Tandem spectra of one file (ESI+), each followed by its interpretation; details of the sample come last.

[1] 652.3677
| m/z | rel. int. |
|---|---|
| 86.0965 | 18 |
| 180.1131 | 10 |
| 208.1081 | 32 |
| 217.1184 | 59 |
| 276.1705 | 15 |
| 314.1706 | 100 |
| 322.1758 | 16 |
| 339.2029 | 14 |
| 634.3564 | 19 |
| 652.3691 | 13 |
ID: Ion C30H50N7O9+, likely [M+H]+ of C30H49N7O9; structure open. Confidence 0.98. It comes off at 127 s.
Peaks: 652.3691 C30H50N7O9+ precursor; 634.3564 C30H48N7O8+ (loss of H2O); 322.1758 C16H24N3O4+; 314.1706 C14H24N3O5+; 276.1705 C15H22N3O2+; 217.1184 C9H17N2O4+; 208.1081 C10H14N3O2+; 180.1131 C9H14N3O+; 86.0965 C5H12N+
Chance of each structure for C30H49N7O9 [M+H]+: CC(C)CC(NC(=O)C1CCCN1C(=O)C(N)CCC(N)=O)C(=O)N1CCCC1C(=O)N1CCCC1C(=O)NC(C(=O)O)C(C)O (in silico): 16%; not listed: 84%

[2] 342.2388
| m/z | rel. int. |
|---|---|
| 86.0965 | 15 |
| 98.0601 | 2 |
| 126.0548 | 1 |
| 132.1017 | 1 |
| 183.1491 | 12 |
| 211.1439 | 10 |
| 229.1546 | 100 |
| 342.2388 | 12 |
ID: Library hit: diprotin A; C17H31N3O4; [M+H]+; CCC(C)C(N)C(=O)N1CCCC1C(=O)NC(C(=O)O)C(C)CC. Regioisomers cannot be ruled out by MS2. It comes off at 132 s.
Peaks: 342.2388 C17H32N3O4+ precursor; 229.1546 C11H21N2O3+; 211.1439 C11H19N2O2+; 183.1491 C10H19N2O+; 132.1017 C6H14NO2+; 126.0548 C6H8NO2+; 98.0601 C5H8NO+; 86.0965 C5H12N+

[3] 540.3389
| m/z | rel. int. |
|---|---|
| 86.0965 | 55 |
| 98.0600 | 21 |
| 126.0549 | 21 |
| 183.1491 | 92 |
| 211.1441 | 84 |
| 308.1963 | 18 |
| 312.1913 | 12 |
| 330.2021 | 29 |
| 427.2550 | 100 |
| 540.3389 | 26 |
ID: Ion C26H46N5O7+, likely [M+H]+ of C26H45N5O7; structure open. Confidence 1.00. It comes off at 132 s.
Peaks: 540.3389 C26H46N5O7+ precursor; 427.2550 C20H35N4O6+; 330.2021 C15H28N3O5+; 312.1913 C15H26N3O4+; 308.1963 C16H26N3O3+; 211.1441 C11H19N2O2+; 183.1491 C10H19N2O+; 126.0549 C6H8NO2+; 98.0600 C5H8NO+; 86.0965 C5H12N+
Chance of each structure for C26H45N5O7 [M+H]+: CCC(C)C(N)C(=O)N1CCCC1C(=O)N1CCCC1C(=O)NC(CC(C)C)C(=O)NC(C(=O)O)C(C)O: 46%; CCC(C)C(N)C(=O)N1CCCC1C(=O)N1CCCC1C(=O)NC(C(=O)NC(C(=O)O)C(C)O)C(C)CC (in silico): 4%; CC(C)CC(N)C(=O)N1CCCC1C(=O)N1CCCC1C(=O)NC(CC(C)C)C(=O)NC(C(=O)O)C(C)O (in silico): 3%; not listed: 47%

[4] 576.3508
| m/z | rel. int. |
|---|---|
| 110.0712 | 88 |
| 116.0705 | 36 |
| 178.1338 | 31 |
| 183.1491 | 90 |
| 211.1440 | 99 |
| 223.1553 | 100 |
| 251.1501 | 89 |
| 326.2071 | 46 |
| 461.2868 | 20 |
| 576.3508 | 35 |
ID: Ion C28H46N7O6+, likely [M+H]+ of C28H45N7O6; structure open. Class: Polypeptides. Confidence 1.00. It comes off at 136 s.
Peaks: 576.3508 C28H46N7O6+ precursor; 461.2868 C23H37N6O4+; 326.2071 C16H28N3O4+; 223.1553 C11H19N4O+; 211.1440 C11H19N2O2+; 183.1491 C10H19N2O+; 178.1338 C10H16N3+; 116.0705 C5H10NO2+; 110.0712 C5H8N3+
Chance of each structure for C28H45N7O6 [M+H]+: CC(C)CC(NC(=O)C1CCCN1C(=O)C(CC(C)C)NC(=O)C(N)Cc1cnc[nH]1)C(=O)N1CCCC1C(=O)O: 30%; CC(C)CC(N)C(=O)NC(Cc1cnc[nH]1)C(=O)N1CCCC1C(=O)NC(CC(C)C)C(=O)N1CCCC1C(=O)O (in silico): 4%; not listed: 66%

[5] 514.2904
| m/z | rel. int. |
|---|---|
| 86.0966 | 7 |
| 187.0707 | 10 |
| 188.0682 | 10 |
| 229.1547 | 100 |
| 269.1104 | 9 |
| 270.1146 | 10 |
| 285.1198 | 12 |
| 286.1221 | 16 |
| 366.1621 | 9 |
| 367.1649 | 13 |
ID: Not annotated. It comes off at 137 s.

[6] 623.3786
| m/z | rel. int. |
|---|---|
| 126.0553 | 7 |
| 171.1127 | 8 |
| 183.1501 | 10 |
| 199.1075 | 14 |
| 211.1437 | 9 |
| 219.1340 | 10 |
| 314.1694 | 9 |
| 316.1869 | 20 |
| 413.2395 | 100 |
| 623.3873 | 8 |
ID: Ion C30H51N6O8+, likely [M+H]+ of C30H50N6O8; structure open. Confidence 0.99. It comes off at 137 s.
Peaks: 413.2395 C19H33N4O6+; 316.1869 C14H26N3O5+; 219.1340 C9H19N2O4+; 211.1437 C11H19N2O2+; 199.1075 C9H15N2O3+; 183.1501 C10H19N2O+; 171.1127 C8H15N2O2+; 126.0553 C6H8NO2+
Chance of each structure for C30H50N6O8 [M+H]+: CCC(C)C(NC(=O)C1CCCN1)C(=O)N1CCCC1C(=O)N1CCCC1C(=O)NC(C(=O)NC(C(=O)O)C(C)C)C(C)O (in silico): 18%; not listed: 82%

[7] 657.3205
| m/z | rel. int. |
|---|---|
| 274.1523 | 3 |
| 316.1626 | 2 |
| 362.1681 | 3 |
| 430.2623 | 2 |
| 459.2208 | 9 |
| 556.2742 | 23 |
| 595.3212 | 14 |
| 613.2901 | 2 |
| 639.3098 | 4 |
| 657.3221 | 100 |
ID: Ion C30H46N6NaO9+, likely [M+Na]+ of C30H46N6O9; structure open. Confidence 0.99. It comes off at 137 s.
Peaks: 657.3221 C30H46N6NaO9+ precursor; 639.3098 C30H44N6NaO8+ (loss of H2O); 595.3212 C29H44N6NaO6+ (loss of CH2O3); 430.2623 C17H37N5NaO6+
Chance of each structure for C30H46N6O9 [M+Na]+: CC(C)CC(NC(=O)C1CCCN1C(=O)C1CCC(=O)N1)C(=O)N1CCCC1C(=O)N1CCCC1C(=O)NC(C(=O)O)C(C)O (in silico): 13%; CCC(C)C(NC(=O)C1CCCN1C(=O)C1CCC(=O)N1)C(=O)N1CCCC1C(=O)N1CCCC1C(=O)NC(C(=O)O)C(C)O (in silico): 7%; not listed: 80%

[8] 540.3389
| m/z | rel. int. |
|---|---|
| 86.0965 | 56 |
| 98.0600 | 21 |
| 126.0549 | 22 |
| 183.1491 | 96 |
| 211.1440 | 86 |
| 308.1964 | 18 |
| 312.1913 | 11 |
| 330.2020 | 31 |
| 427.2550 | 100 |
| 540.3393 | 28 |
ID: Ion C26H46N5O7+, likely [M+H]+ of C26H45N5O7; structure open. Confidence 1.00. It comes off at 138 s.
Peaks: 540.3393 C26H46N5O7+ precursor; 427.2550 C20H35N4O6+; 330.2020 C15H28N3O5+; 312.1913 C15H26N3O4+; 308.1964 C16H26N3O3+; 211.1440 C11H19N2O2+; 183.1491 C10H19N2O+; 126.0549 C6H8NO2+; 98.0600 C5H8NO+; 86.0965 C5H12N+
Chance of each structure for C26H45N5O7 [M+H]+: CCC(C)C(N)C(=O)N1CCCC1C(=O)N1CCCC1C(=O)NC(CC(C)C)C(=O)NC(C(=O)O)C(C)O: 46%; CCC(C)C(N)C(=O)N1CCCC1C(=O)N1CCCC1C(=O)NC(C(=O)NC(C(=O)O)C(C)O)C(C)CC (in silico): 4%; CC(C)CC(N)C(=O)N1CCCC1C(=O)N1CCCC1C(=O)NC(CC(C)C)C(=O)NC(C(=O)O)C(C)O (in silico): 3%; not listed: 47%

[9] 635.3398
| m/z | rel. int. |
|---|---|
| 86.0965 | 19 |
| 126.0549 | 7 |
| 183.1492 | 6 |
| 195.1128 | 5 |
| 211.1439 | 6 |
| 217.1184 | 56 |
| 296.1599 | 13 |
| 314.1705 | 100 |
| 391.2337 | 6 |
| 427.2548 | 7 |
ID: Ion C30H47N6O9+, likely [M+H]+ of C30H46N6O9; structure open. Class: Polypeptides. Confidence 0.94. It comes off at 138 s.
Peaks: 427.2548 C20H35N4O6+; 314.1705 C14H24N3O5+; 296.1599 C14H22N3O4+; 217.1184 C9H17N2O4+; 211.1439 C11H19N2O2+; 195.1128 C10H15N2O2+; 183.1492 C10H19N2O+; 126.0549 C6H8NO2+; 86.0965 C5H12N+
Chance of each structure for C30H46N6O9 [M+H]+: CC(C)CC(NC(=O)C1CCCN1C(=O)C1CCC(=O)N1)C(=O)N1CCCC1C(=O)N1CCCC1C(=O)NC(C(=O)O)C(C)O (in silico): 13%; CCC(C)C(NC(=O)C1CCCN1C(=O)C1CCC(=O)N1)C(=O)N1CCCC1C(=O)N1CCCC1C(=O)NC(C(=O)O)C(C)O (in silico): 3%; not listed: 84%

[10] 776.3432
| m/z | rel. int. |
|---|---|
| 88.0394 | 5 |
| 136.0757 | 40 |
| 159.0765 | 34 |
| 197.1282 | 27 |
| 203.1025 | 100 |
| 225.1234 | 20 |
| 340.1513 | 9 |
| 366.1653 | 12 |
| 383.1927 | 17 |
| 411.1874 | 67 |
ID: Ion C35H50N7O13+, likely [M+H]+ of C35H49N7O13; structure open. Confidence 0.92. It comes off at 140 s.
Peaks: 366.1653 C17H24N3O6+; 225.1234 C11H17N2O3+; 203.1025 C8H15N2O4+; 197.1282 C10H17N2O2+; 159.0765 C6H11N2O3+; 136.0757 C8H10NO+; 88.0394 C3H6NO2+
Chance of each structure for C35H49N7O13 [M+H]+: CC(C)CC(NC(=O)C1CCC(=O)N1)C(=O)NC(CC(=O)O)C(=O)NC(C)C(=O)NC(Cc1ccc(O)cc1)C(=O)N1CCCC1C(=O)NC(CO)C(=O)O (in silico): 10%; not listed: 90%

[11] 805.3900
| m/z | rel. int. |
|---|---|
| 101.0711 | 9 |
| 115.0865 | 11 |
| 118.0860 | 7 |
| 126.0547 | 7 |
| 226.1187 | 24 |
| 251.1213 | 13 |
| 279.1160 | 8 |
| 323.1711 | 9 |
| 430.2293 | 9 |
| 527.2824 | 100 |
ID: Ion C37H57N8O10S+, likely [M+H]+ of C37H56N8O10S; structure open. Confidence 0.93. It comes off at 141 s.
Peaks: 226.1187 C10H16N3O3+; 126.0547 C6H8NO2+; 118.0860 C5H12NO2+; 115.0865 C5H11N2O+; 101.0711 C4H9N2O+
Chance of each structure for C37H56N8O10S [M+H]+: CSCCC(N)C(=O)NC(Cc1ccccc1)C(=O)N1CCCC1C(=O)N1CCCC1C(=O)NC(CCC(N)=O)C(=O)NC(CO)C(=O)NC(C(=O)O)C(C)C (in silico): 19%; not listed: 81%

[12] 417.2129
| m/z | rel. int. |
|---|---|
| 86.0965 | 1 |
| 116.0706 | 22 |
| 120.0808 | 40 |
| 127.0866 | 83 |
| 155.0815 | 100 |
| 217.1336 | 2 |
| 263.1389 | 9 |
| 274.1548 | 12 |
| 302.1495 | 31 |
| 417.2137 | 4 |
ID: Ion C21H29N4O5+, likely [M+H]+ of C21H28N4O5; structure open. Confidence 0.99. It comes off at 142 s.
Peaks: 417.2137 C21H29N4O5+ precursor; 302.1495 C16H20N3O3+; 274.1548 C15H20N3O2+; 263.1389 C14H19N2O3+; 155.0815 C7H11N2O2+; 127.0866 C6H11N2O+; 120.0808 C8H10N+; 116.0706 C5H10NO2+
Chance of each structure for C21H28N4O5 [M+H]+: NCC(=O)N1CCCC1C(=O)NC(Cc1ccccc1)C(=O)N1CCCC1C(=O)O (in silico): 21%; not listed: 79%

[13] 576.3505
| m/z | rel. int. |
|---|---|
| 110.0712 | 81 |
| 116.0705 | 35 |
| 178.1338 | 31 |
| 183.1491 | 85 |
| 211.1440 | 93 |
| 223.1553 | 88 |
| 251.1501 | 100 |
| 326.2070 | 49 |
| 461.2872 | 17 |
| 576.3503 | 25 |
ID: Ion C28H46N7O6+, likely [M+H]+ of C28H45N7O6; structure open. Class: Polypeptides. Confidence 1.00. It comes off at 144 s.
Peaks: 576.3503 C28H46N7O6+ precursor; 461.2872 C23H37N6O4+; 326.2070 C16H28N3O4+; 223.1553 C11H19N4O+; 211.1440 C11H19N2O2+; 183.1491 C10H19N2O+; 178.1338 C10H16N3+; 116.0705 C5H10NO2+; 110.0712 C5H8N3+
Chance of each structure for C28H45N7O6 [M+H]+: CC(C)CC(NC(=O)C1CCCN1C(=O)C(CC(C)C)NC(=O)C(N)Cc1cnc[nH]1)C(=O)N1CCCC1C(=O)O: 30%; CC(C)CC(N)C(=O)NC(Cc1cnc[nH]1)C(=O)N1CCCC1C(=O)NC(CC(C)C)C(=O)N1CCCC1C(=O)O (in silico): 4%; not listed: 66%

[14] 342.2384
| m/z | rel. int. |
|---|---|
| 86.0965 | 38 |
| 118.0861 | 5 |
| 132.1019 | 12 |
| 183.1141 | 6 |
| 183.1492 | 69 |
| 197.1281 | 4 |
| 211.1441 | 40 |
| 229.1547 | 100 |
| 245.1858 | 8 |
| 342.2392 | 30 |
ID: Tentative: diprotin A (C17H31N3O4, [M+H]+), C(=O)(C(N)C(C)CC)N1CCCC1C(=O)NC(C(=O)O)C(C)CC, or a close isomer. It comes off at 145 s.
Peaks: 342.2392 C17H32N3O4+ precursor; 229.1547 C11H21N2O3+; 211.1441 C11H19N2O2+; 183.1492 C10H19N2O+; 132.1019 C6H14NO2+; 86.0965 C5H12N+

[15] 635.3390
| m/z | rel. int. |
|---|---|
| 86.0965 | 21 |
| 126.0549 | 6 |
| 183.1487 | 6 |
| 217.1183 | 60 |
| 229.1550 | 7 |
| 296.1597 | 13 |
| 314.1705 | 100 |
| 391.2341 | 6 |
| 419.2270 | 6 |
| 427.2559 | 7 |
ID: Ion C30H47N6O9+, likely [M+H]+ of C30H46N6O9; structure open. Confidence 0.94. It comes off at 146 s.
Peaks: 427.2559 C20H35N4O6+; 314.1705 C14H24N3O5+; 296.1597 C14H22N3O4+; 229.1550 C11H21N2O3+; 217.1183 C9H17N2O4+; 183.1487 C10H19N2O+; 126.0549 C6H8NO2+; 86.0965 C5H12N+
Chance of each structure for C30H46N6O9 [M+H]+: CC(C)CC(NC(=O)C1CCCN1C(=O)C1CCC(=O)N1)C(=O)N1CCCC1C(=O)N1CCCC1C(=O)NC(C(=O)O)C(C)O (in silico): 13%; CCC(C)C(NC(=O)C1CCCN1C(=O)C1CCC(=O)N1)C(=O)N1CCCC1C(=O)N1CCCC1C(=O)NC(C(=O)O)C(C)O (in silico): 3%; not listed: 84%

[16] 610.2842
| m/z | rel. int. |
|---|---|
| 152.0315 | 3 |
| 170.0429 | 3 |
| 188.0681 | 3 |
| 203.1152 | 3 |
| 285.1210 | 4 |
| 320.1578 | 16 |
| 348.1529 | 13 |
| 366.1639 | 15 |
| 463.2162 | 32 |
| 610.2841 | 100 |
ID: Ion C29H41N5NaO8+, likely [M+Na]+ of C29H41N5O8; structure open. Confidence 0.99. It comes off at 148 s.
Peaks: 610.2841 C29H41N5NaO8+ precursor; 463.2162 C20H32N4NaO7+; 366.1639 C15H25N3NaO6+; 285.1210 C14H18N2NaO3+; 203.1152 C10H16N2NaO+; 188.0681 C9H11NNaO2+; 152.0315 C5H7NNaO3+
Chance of each structure for C29H41N5O8 [M+Na]+: CC(C)C(NC(=O)C1CCCN1)C(=O)NC(CCC(=O)O)C(=O)N1CCCC1C(=O)NC(Cc1ccccc1)C(=O)O: 25%; CC(C)C(N)C(=O)N1CCCC1C(=O)NC(CCC(=O)O)C(=O)N1CCCC1C(=O)NC(Cc1ccccc1)C(=O)O (in silico): 6%; not listed: 69%

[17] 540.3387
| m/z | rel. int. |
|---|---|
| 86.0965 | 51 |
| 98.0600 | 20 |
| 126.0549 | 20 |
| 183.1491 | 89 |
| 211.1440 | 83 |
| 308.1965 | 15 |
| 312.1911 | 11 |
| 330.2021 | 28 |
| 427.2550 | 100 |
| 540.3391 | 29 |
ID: Ion C26H46N5O7+, likely [M+H]+ of C26H45N5O7; structure open. Confidence 1.00. It comes off at 149 s.
Peaks: 540.3391 C26H46N5O7+ precursor; 427.2550 C20H35N4O6+; 330.2021 C15H28N3O5+; 312.1911 C15H26N3O4+; 308.1965 C16H26N3O3+; 211.1440 C11H19N2O2+; 183.1491 C10H19N2O+; 126.0549 C6H8NO2+; 98.0600 C5H8NO+; 86.0965 C5H12N+
Chance of each structure for C26H45N5O7 [M+H]+: CCC(C)C(N)C(=O)N1CCCC1C(=O)N1CCCC1C(=O)NC(CC(C)C)C(=O)NC(C(=O)O)C(C)O: 46%; CCC(C)C(N)C(=O)N1CCCC1C(=O)N1CCCC1C(=O)NC(C(=O)NC(C(=O)O)C(C)O)C(C)CC (in silico): 4%; CC(C)CC(N)C(=O)N1CCCC1C(=O)N1CCCC1C(=O)NC(CC(C)C)C(=O)NC(C(=O)O)C(C)O (in silico): 3%; not listed: 47%

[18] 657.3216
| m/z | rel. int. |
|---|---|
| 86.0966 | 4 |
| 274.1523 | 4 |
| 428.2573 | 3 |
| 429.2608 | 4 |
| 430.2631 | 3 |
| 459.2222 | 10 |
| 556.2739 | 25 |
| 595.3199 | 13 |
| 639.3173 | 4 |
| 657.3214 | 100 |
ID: Ion C30H46N6NaO9+, likely [M+Na]+ of C30H46N6O9; structure open. Confidence 0.97. It comes off at 150 s.
Peaks: 657.3214 C30H46N6NaO9+ precursor; 595.3199 C29H44N6NaO6+ (loss of CH2O3); 430.2631 C17H37N5NaO6+; 86.0966 C5H12N+
Chance of each structure for C30H46N6O9 [M+Na]+: CC(C)CC(NC(=O)C1CCCN1C(=O)C1CCC(=O)N1)C(=O)N1CCCC1C(=O)N1CCCC1C(=O)NC(C(=O)O)C(C)O (in silico): 13%; CCC(C)C(NC(=O)C1CCCN1C(=O)C1CCC(=O)N1)C(=O)N1CCCC1C(=O)N1CCCC1C(=O)NC(C(=O)O)C(C)O (in silico): 7%; not listed: 80%

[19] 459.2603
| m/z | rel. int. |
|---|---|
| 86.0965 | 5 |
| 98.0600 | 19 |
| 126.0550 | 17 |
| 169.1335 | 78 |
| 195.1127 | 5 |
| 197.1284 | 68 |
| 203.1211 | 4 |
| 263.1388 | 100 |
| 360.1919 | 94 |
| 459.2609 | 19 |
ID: Ion C24H35N4O5+, likely [M+H]+ of C24H34N4O5; structure open. Class: Polypeptides. Confidence 1.00. It comes off at 151 s.
Peaks: 459.2609 C24H35N4O5+ precursor; 360.1919 C19H26N3O4+ (loss of C5H9NO); 263.1388 C14H19N2O3+; 197.1284 C10H17N2O2+; 195.1127 C10H15N2O2+; 169.1335 C9H17N2O+; 126.0550 C6H8NO2+; 98.0600 C5H8NO+; 86.0965 C5H12N+
Chance of each structure for C24H34N4O5 [M+H]+: CC(C)C(N)C(=O)N1CCCC1C(=O)N1CCCC1C(=O)NC(Cc1ccccc1)C(=O)O (in silico): 21%; not listed: 79%

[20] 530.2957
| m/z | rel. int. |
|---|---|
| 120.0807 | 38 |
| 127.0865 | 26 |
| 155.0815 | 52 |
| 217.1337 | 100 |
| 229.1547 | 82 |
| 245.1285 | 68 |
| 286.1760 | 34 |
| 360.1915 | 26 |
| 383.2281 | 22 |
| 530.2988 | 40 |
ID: Ion C27H40N5O6+, likely [M+H]+ of C27H39N5O6; structure open. Confidence 0.95. It comes off at 153 s.
Peaks: 530.2988 C27H40N5O6+ precursor; 383.2281 C18H31N4O5+; 360.1915 C19H26N3O4+; 286.1760 C13H24N3O4+; 245.1285 C14H17N2O2+; 229.1547 C11H21N2O3+; 217.1337 C13H17N2O+; 155.0815 C7H11N2O2+; 127.0865 C6H11N2O+; 120.0807 C8H10N+
Chance of each structure for C27H39N5O6 [M+H]+: CCC(C)C(NC(=O)C1CCCN1C(=O)CNC(=O)C1CCCN1C(=O)C(N)Cc1ccccc1)C(=O)O: 30%; CC(C)CC(NC(=O)C1CCCN1C(=O)CNC(=O)C1CCCN1C(=O)C(N)Cc1ccccc1)C(=O)O (in silico): 7%; not listed: 63%

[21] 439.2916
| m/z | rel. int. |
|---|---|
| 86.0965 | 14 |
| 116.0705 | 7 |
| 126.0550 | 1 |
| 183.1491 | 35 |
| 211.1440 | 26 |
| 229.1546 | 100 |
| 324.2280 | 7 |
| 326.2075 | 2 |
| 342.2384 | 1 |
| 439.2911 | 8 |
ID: Ion C22H39N4O5+, likely [M+H]+ of C22H38N4O5; structure open. Confidence 0.97. It comes off at 154 s.
Peaks: 439.2911 C22H39N4O5+ precursor; 324.2280 C17H30N3O3+; 229.1546 C11H21N2O3+; 211.1440 C11H19N2O2+; 183.1491 C10H19N2O+; 116.0705 C5H10NO2+; 86.0965 C5H12N+
Chance of each structure for C22H38N4O5 [M+H]+: CC(C)CC(N)C(=O)N1CCCC1C(=O)NC(CC(C)C)C(=O)N1CCCC1C(=O)O (in silico): 7%; CCC(C)C(N)C(=O)N1CCCC1C(=O)NC(CC(C)C)C(=O)N1CCCC1C(=O)O (in silico): 4%; CCC(C)C(NC(=O)C1CCCN1C(=O)C(N)CC(C)C)C(=O)N1CCCC1C(=O)O (in silico): 3%; not listed: 86%

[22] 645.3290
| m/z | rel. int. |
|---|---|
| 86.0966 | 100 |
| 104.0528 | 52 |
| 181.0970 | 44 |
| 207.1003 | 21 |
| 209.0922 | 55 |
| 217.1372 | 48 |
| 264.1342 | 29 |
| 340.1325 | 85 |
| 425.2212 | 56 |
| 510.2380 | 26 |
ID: Ion C28H49N6O9S+, likely [M+H]+ of C28H48N6O9S; structure open. Confidence 0.94. It comes off at 159 s.
Peaks: 510.2380 C23H36N5O6S+; 264.1342 C13H18N3O3+; 217.1372 C10H21N2OS+; 209.0922 C10H13N2O3+; 207.1003 C10H13N3O2+•; 181.0970 C9H13N2O2+; 104.0528 C4H10NS+; 86.0966 C5H12N+
Chance of each structure for C28H48N6O9S [M+H]+: CCC(C)C(NC(=O)C(CCSC)NC(=O)C1CCCN1C(=O)C(N)CCC(=O)O)C(=O)NCC(=O)NC(C(=O)O)C(C)C: 30%; CSCCC(NC(=O)C1CCCN1C(=O)C(N)CCC(=O)O)C(=O)NC(CC(C)C)C(=O)NCC(=O)NC(C(=O)O)C(C)C (in silico): 6%; not listed: 64%

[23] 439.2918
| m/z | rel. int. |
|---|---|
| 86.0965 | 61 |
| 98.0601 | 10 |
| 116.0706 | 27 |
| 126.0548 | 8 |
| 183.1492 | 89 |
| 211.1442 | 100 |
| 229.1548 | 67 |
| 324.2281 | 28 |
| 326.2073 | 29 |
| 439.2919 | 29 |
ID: Ion C22H39N4O5+, likely [M+H]+ of C22H38N4O5; structure open. Class: Polypeptides. Confidence 1.00. It comes off at 159 s.
Peaks: 439.2919 C22H39N4O5+ precursor; 326.2073 C16H28N3O4+; 324.2281 C17H30N3O3+; 229.1548 C11H21N2O3+; 211.1442 C11H19N2O2+; 183.1492 C10H19N2O+; 126.0548 C6H8NO2+; 116.0706 C5H10NO2+; 98.0601 C5H8NO+; 86.0965 C5H12N+
Chance of each structure for C22H38N4O5 [M+H]+: CC(C)CC(N)C(=O)N1CCCC1C(=O)NC(CC(C)C)C(=O)N1CCCC1C(=O)O (in silico): 7%; CCC(C)C(N)C(=O)N1CCCC1C(=O)NC(CC(C)C)C(=O)N1CCCC1C(=O)O (in silico): 4%; CCC(C)C(NC(=O)C1CCCN1C(=O)C(N)CC(C)C)C(=O)N1CCCC1C(=O)O (in silico): 3%; not listed: 86%

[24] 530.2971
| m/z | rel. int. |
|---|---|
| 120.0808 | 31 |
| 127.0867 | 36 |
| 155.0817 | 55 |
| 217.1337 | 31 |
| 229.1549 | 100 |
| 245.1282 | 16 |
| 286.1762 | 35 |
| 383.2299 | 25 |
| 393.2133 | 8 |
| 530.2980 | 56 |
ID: Ion C27H40N5O6+, likely [M+H]+ of C27H39N5O6; structure open. Confidence 0.98. It comes off at 165 s.
Peaks: 530.2980 C27H40N5O6+ precursor; 393.2133 C19H29N4O5+; 383.2299 C18H31N4O5+; 286.1762 C13H24N3O4+; 245.1282 C14H17N2O2+; 229.1549 C11H21N2O3+; 217.1337 C13H17N2O+; 155.0817 C7H11N2O2+; 127.0867 C6H11N2O+; 120.0808 C8H10N+
Chance of each structure for C27H39N5O6 [M+H]+: CCC(C)C(NC(=O)C1CCCN1C(=O)CNC(=O)C1CCCN1C(=O)C(N)Cc1ccccc1)C(=O)O: 30%; CC(C)CC(NC(=O)C1CCCN1C(=O)CNC(=O)C1CCCN1C(=O)C(N)Cc1ccccc1)C(=O)O (in silico): 7%; not listed: 63%

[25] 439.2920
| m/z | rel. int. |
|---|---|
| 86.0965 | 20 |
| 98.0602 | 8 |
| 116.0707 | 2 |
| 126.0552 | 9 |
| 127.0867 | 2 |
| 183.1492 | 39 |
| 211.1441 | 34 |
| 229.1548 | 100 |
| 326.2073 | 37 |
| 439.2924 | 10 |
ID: Ion C22H39N4O5+, likely [M+H]+ of C22H38N4O5; structure open. Confidence 0.98. It comes off at 166 s.
Peaks: 439.2924 C22H39N4O5+ precursor; 326.2073 C16H28N3O4+; 229.1548 C11H21N2O3+; 211.1441 C11H19N2O2+; 183.1492 C10H19N2O+; 126.0552 C6H8NO2+; 98.0602 C5H8NO+; 86.0965 C5H12N+
Chance of each structure for C22H38N4O5 [M+H]+: CC(C)CC(N)C(=O)N1CCCC1C(=O)N1CCCC1C(=O)NC(CC(C)C)C(=O)O: 13%; CCC(C)C(N)C(=O)N1CCCC1C(=O)N1CCCC1C(=O)NC(CC(C)C)C(=O)O (in silico): 6%; CCC(C)C(N)C(=O)N1CCCC1C(=O)N1CCCC1C(=O)NC(C(=O)O)C(C)CC (in silico): 5%; CCC(C)C(NC(=O)C1CCCN1C(=O)C1CCCN1C(=O)C(N)CC(C)C)C(=O)O (in silico): 4%; not listed: 72%

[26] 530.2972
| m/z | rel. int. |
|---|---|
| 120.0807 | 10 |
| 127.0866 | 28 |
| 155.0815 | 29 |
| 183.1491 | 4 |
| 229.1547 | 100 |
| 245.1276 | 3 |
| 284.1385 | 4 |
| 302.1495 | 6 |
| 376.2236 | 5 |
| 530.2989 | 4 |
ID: Ion C27H40N5O6+, likely [M+H]+ of C27H39N5O6; structure open. Confidence 0.98. It comes off at 172 s.
Peaks: 530.2989 C27H40N5O6+ precursor; 376.2236 C20H30N3O4+; 302.1495 C16H20N3O3+; 229.1547 C11H21N2O3+; 155.0815 C7H11N2O2+; 127.0866 C6H11N2O+; 120.0807 C8H10N+
Chance of each structure for C27H39N5O6 [M+H]+: CCC(C)C(NC(=O)C1CCCN1C(=O)C(Cc1ccccc1)NC(=O)C1CCCN1C(=O)CN)C(=O)O: 49%; CC(C)CC(NC(=O)C1CCCN1C(=O)C(Cc1ccccc1)NC(=O)C1CCCN1C(=O)CN)C(=O)O: 21%; not listed: 30%

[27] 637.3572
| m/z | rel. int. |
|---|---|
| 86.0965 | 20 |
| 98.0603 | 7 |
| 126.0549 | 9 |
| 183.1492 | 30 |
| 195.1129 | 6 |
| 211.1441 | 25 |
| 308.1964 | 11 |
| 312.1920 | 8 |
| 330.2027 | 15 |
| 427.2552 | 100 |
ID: Ion C30H49N6O9+, likely [M+H]+ of C30H48N6O9; structure open. Class: Polypeptides. Confidence 0.97. It comes off at 174 s.
Peaks: 427.2552 C20H35N4O6+; 330.2027 C15H28N3O5+; 312.1920 C15H26N3O4+; 308.1964 C16H26N3O3+; 211.1441 C11H19N2O2+; 195.1129 C10H15N2O2+; 183.1492 C10H19N2O+; 126.0549 C6H8NO2+; 98.0603 C5H8NO+; 86.0965 C5H12N+
Chance of each structure for C30H48N6O9 [M+H]+: CCC(C)C(NC(=O)C1CCCN1C(=O)C1CCCN1C(=O)C(NC(=O)C1CCC(=O)N1)C(C)C)C(=O)NC(C(=O)O)C(C)O (in silico): 7%; CC(C)CC(NC(=O)C1CCCN1C(=O)C1CCCN1C(=O)C(NC(=O)C1CCC(=O)N1)C(C)C)C(=O)NC(C(=O)O)C(C)O (in silico): 7%; not listed: 86%

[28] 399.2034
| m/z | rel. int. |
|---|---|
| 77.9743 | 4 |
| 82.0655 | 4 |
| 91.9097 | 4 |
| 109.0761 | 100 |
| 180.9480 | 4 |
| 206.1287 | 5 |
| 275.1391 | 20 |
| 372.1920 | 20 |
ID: Ion C21H27N4O4+, likely [M+H]+ of C21H26N4O4; structure open. This ion alone may not settle the call. Confidence 0.91. It comes off at 176 s.
Peaks: 372.1920 C20H26N3O4+ (loss of HCN); 275.1391 C15H19N2O3+; 206.1287 C11H16N3O+; 109.0761 C6H9N2+; 82.0655 C5H8N+

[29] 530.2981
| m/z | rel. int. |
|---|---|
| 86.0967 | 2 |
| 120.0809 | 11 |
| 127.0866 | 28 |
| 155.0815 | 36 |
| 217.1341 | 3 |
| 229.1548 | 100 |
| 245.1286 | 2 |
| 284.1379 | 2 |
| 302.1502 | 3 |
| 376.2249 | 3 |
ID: The ion is C27H40N5O6+. Confidence 1.00. It comes off at 178 s.
Peaks: 229.1548 C11H21N2O3+; 155.0815 C7H11N2O2+; 127.0866 C6H11N2O+; 120.0809 C8H10N+

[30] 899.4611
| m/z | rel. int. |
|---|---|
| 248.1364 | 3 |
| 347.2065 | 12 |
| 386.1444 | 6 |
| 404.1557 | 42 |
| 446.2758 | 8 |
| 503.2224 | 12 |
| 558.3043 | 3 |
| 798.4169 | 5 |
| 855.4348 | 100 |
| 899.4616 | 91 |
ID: No confident match or formula. It comes off at 181 s.

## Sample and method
The study covers: Pseudomonas, Bacillus
MS platform: Q Exactive
This injection: medium: LB; time: 96 hours
Dataset: Pseud Bac timecourse
